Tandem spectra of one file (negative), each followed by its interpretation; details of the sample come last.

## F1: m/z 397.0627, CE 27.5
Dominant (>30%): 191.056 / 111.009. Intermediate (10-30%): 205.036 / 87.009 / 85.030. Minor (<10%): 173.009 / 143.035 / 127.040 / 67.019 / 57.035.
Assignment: Precursor ion composition C13H17O14-; no structure assigned.
Assigned peaks: 57.035: C3H5O-; 67.019: C4H3O-; 85.030: C4H5O2-; 87.009: C3H3O3-; 111.009: C5H3O3-; 143.035: C6H7O4-; 173.009: C6H5O6-; 191.056: C7H11O6-; 205.036: C7H9O7- (C6H8O7 lost)

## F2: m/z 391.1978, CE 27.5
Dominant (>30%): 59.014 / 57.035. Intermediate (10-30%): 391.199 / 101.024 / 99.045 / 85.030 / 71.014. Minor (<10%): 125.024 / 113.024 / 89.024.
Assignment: Likely formula C18H32O9 ([M-H]-, ion C18H31O9-).
Assigned peaks: 57.035: C3H5O-; 59.014: C2H3O2-; 71.014: C3H3O2-; 85.030: C4H5O2-; 89.024: C3H5O3-; 99.045: C5H7O2-; 101.024: C4H5O3-; 113.024: C5H5O3-; 125.024: C6H5O3-; 391.199: C18H31O9- (precursor)

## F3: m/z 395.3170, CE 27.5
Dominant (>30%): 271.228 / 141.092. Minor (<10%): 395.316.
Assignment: Likely formula C24H44O4 ([M-H]-, ion C24H43O4-).
Candidates for C24H44O4 [M-H]-, with the chance of each: 3-(5-cyclopropylpentanoyloxy)-2-methylpentadecanoic acid, CCCCCCCCCCCCC(OC(=O)CCCCC1CC1)C(C)C(=O)O 20%; other 80%
Assigned peaks: 141.092: C8H13O2-; 271.228: C16H31O3- (C8H12O lost); 395.316: C24H43O4- (precursor)

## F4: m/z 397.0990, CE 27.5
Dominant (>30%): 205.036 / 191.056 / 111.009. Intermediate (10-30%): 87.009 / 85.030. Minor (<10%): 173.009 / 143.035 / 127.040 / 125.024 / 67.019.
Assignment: Best ion formula, uncertain: C14H21O13-.
Assigned peaks: 67.019: C4H3O-; 85.030: C4H5O2-; 87.009: C3H3O3-; 111.009: C5H3O3-; 125.024: C6H5O3-; 127.040: C6H7O3-; 143.035: C6H7O4-; 173.009: C6H5O6-; 191.056: C7H11O6-; 205.036: C7H9O7- (C7H12O6 lost)

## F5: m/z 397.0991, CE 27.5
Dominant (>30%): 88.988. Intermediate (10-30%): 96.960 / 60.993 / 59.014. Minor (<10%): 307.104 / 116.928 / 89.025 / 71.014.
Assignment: Likely formula C14H22O13 ([M-H]-, ion C14H21O13-). Class: Organooxygen compounds.
Assigned peaks: 59.014: C2H3O2-; 60.993: CHO3-; 71.014: C3H3O2-; 88.988: C2HO4-; 89.025: C3H5O3-

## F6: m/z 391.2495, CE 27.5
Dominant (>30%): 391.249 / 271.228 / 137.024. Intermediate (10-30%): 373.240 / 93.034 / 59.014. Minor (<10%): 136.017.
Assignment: Likely formula C23H36O5 ([M-H]-, ion C23H35O5-). Class: Benzene and substituted derivatives.
Candidates for C23H36O5 [M-H]-, with the chance of each: O=C(O)CCCCCCCCCCCCCCCOC(=O)c1ccc(O)cc1 (in silico) 24%; other 76%
Assigned peaks: 59.014: C2H3O2-; 93.034: C6H5O-; 137.024: C7H5O3-; 271.228: C16H31O3- (C7H4O2 lost); 373.240: C23H33O4- (H2O lost); 391.249: C23H35O5- (precursor)

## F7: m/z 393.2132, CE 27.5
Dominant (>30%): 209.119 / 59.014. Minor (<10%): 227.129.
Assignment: Formula only (level 4): ion C18H33O9-; adduct uncertain.
Assigned peaks: 59.014: C2H3O2-; 209.119: C12H17O3- (C6H16O6 lost); 227.129: C12H19O4- (C6H14O5 lost)

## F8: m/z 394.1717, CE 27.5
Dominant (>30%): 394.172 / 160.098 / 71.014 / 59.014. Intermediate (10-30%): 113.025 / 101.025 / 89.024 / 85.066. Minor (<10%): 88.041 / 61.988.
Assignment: The ion is C16H28NO10-.
Assigned peaks: 59.014: C2H3O2-; 71.014: C3H3O2-; 85.066: C5H9O-; 88.041: C3H6NO2-; 89.024: C3H5O3-; 101.025: C4H5O3-; 113.025: C5H5O3-; 160.098: C7H14NO3-; 394.172: C16H28NO10- (precursor)

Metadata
Study organism: Cycas revoluta
Mass spectrometer: Q Exactive
Dataset: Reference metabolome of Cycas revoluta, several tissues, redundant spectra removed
